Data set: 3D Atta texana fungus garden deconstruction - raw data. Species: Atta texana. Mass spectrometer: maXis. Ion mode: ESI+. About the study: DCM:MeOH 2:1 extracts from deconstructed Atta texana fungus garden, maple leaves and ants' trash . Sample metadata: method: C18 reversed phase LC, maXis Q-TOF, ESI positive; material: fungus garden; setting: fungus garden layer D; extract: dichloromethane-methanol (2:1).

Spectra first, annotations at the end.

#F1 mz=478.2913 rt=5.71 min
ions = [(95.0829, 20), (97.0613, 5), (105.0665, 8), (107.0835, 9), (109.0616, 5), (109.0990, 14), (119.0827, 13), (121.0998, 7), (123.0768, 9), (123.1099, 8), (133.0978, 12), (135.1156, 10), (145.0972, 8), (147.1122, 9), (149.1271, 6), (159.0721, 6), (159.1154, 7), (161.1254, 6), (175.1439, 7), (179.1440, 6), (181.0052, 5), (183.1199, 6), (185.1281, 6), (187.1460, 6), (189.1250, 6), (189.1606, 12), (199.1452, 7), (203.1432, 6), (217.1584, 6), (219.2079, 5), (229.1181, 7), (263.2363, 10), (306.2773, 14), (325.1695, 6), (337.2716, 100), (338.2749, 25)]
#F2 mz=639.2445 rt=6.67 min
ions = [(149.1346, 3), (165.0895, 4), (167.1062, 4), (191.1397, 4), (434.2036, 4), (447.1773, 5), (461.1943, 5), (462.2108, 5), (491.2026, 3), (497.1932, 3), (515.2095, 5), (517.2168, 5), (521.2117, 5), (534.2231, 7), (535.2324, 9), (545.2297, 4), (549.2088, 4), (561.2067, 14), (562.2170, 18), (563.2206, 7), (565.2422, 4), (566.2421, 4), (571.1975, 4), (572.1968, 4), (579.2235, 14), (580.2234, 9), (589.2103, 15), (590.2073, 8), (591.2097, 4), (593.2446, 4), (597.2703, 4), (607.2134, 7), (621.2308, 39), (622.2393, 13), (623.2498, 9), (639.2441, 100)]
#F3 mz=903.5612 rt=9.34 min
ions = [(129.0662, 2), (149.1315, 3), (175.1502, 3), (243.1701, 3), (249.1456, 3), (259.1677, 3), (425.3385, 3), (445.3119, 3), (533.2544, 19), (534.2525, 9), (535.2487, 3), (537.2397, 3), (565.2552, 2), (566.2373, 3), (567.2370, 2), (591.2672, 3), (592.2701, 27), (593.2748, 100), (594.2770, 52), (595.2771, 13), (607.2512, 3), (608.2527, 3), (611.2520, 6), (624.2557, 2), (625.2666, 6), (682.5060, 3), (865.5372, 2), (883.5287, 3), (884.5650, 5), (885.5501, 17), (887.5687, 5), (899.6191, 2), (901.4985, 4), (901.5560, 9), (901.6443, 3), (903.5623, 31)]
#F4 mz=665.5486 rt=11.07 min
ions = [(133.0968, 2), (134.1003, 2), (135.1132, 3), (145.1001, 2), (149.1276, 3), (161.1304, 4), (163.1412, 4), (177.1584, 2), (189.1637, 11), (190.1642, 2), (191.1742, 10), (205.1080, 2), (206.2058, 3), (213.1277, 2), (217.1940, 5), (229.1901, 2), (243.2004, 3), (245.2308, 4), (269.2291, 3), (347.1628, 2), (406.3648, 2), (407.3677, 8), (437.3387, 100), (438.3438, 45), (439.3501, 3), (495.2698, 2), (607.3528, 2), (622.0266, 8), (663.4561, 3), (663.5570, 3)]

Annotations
F1 (478.2913): Fragments are those of a lysophosphatidylethanolamine. Mass fits LPE 18:2, C23H44NO7P, as [M+H]+.
Peaks: 306.2773 C20H36NO+; 263.2363 C18H31O+; 217.1584 C15H21O+; 203.1432 C14H19O+; 181.0052 C8H6O3P+
F2 (639.2445): Ion C35H35N4O8+, likely [M+H]+ of C35H34N4O8; structure open. Likely class: Tetrapyrroles and derivatives. Estimated probability 0.93.
Peaks: 639.2441 C35H35N4O8+ precursor; 622.2393 C35H34N4O7+•; 621.2308 C35H33N4O7+; 589.2103 C34H29N4O6+; 579.2235 C33H31N4O6+; 571.1975 C34H27N4O5+; 565.2422 C33H33N4O5+; 562.2170 C30H32N3O8+; 549.2088 C29H31N3O8+•; 545.2297 C31H33N2O7+; 534.2231 C29H32N3O7+; 515.2095 C32H27N4O3+; 461.1943 C28H29O6+; 447.1773 C22H27N2O8+; 191.1397 C8H19N2O3+; 167.1062 C10H15O2+; 165.0895 C8H11N3O+•
F3 (903.5612): Ion C55H75N4O7+, likely [M+H]+ of C55H74N4O7; structure open.
Peaks: 903.5623 C55H75N4O7+ precursor; 885.5501 C55H73N4O6+; 625.2666 C35H37N4O7+; 611.2520 C34H35N4O7+; 593.2748 C35H37N4O5+; 592.2701 C37H38NO6+
F4 (665.5486): The ion is C44H73O4+. Estimated probability 0.93.
Peaks: 437.3387 C30H45O2+; 407.3677 C30H47+; 217.1940 C16H25+; 189.1637 C14H21+
